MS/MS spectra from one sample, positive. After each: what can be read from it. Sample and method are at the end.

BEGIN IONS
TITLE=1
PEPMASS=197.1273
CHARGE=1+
41.038 22 C3H5+ (C7H12N2O2 lost)
43.017 5 C2H3O+ (C8H14N2O lost)
43.054 12 C3H7+ (C7H10N2O2 lost)
45.033 12 C2H5O+ (C8H12N2O lost)
55.018 3
55.054 10 C4H7+ (C6H10N2O2 lost)
56.049 35 C3H6N+ (C7H11NO2 lost)
59.048 5 C3H7O+ (C7H10N2O lost)
66.040 5
69.070 4
70.063 5
80.048 6 C5H6N+ (C5H11NO2 lost)
83.060 100 C4H7N2+ (C6H10O2 lost)
84.081 4
97.075 5 C5H9N2+ (C5H8O2 lost)
109.074 10 C6H9N2+ (C4H8O2 lost)
125.077 5
134.903 6
136.999 3
145.075 4 C9H9N2+ (CH8O2 lost)
164.063 3
179.089 5
END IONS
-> Ion C10H17N2O2+, likely [M+H]+ of C10H16N2O2; structure open. Likely class: Carboxylic acids and derivatives. Confidence 0.94. tR 0.8 min.

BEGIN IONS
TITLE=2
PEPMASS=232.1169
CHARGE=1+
43.017 6
56.049 4 C3H6N+ (C7H12O5 lost)
67.054 4
85.063 5 C5H9O+ (C5H9NO4 lost)
87.044 4
95.049 8
102.054 53 C4H8NO2+ (C6H10O3 lost)
113.059 82 C6H9O2+ (C4H9NO3 lost)
120.065 100 C4H10NO3+ (C6H8O2 lost)
128.070 3
214.107 4 C10H16NO4+ (H2O lost)
232.117 8 C10H18NO5+ precursor
END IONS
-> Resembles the [M+H]+ spectrum of hexanoylhomoserine (CCCCCC(=O)NC(CCO)C(=O)O, m/z 218.1387); the precursor differs by +O -H2. (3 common, 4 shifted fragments) Formula C10H17NO5, [M+H]+. Reads as CH2 oxidized to a carbonyl. The scaffold is a hypothesis. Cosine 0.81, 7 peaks. tR 0.8 min.

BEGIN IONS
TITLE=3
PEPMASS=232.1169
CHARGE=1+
41.038 18 C3H5+ (C7H13NO5 lost)
42.032 3
43.017 70 C2H3O+ (C8H15NO4 lost)
45.033 7 C2H5O+ (C8H13NO4 lost)
55.053 18 C4H7+ (C6H11NO5 lost)
55.933 6
56.049 22 C3H6N+ (C7H12O5 lost)
57.069 25 C4H9+ (C6H9NO5 lost)
65.038 25 C5H5+ (C5H13NO5 lost)
67.054 100 C5H7+ (C5H11NO5 lost)
69.033 6 C4H5O+ (C6H13NO4 lost)
70.027 7 C3H4NO+ (C7H14O4 lost)
70.065 5 C4H8N+ (C6H10O5 lost)
71.047 6 C4H7O+ (C6H11NO4 lost)
74.061 4
84.080 4
85.052 10
87.044 7 C4H7O2+ (C6H11NO3 lost)
95.049 6 C6H7O+ (C4H11NO4 lost)
128.069 7 C6H10NO2+ (C4H8O3 lost)
130.062 4
END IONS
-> Ion C10H18NO5+, likely [M+H]+ of C10H17NO5; structure open. Confidence 0.95. tR 0.8 min.
Ranked candidates for C10H17NO5 [M+H]+: CC(=CC(=O)N(O)CCCC(=O)O)CCO (in silico) (0.15) | other (0.85)

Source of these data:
Sample origin: Penicillium atrosanguineum
Mass spectrometer: 6545 Q-TOF LC/MS
This injection: time: 11 days; genotype: wild type; strain: 34669; medium: YES; extract: methanol 1:1
Data set: Phoenicin switch: Penicillium atrosanguineum on various growth media dataset 2
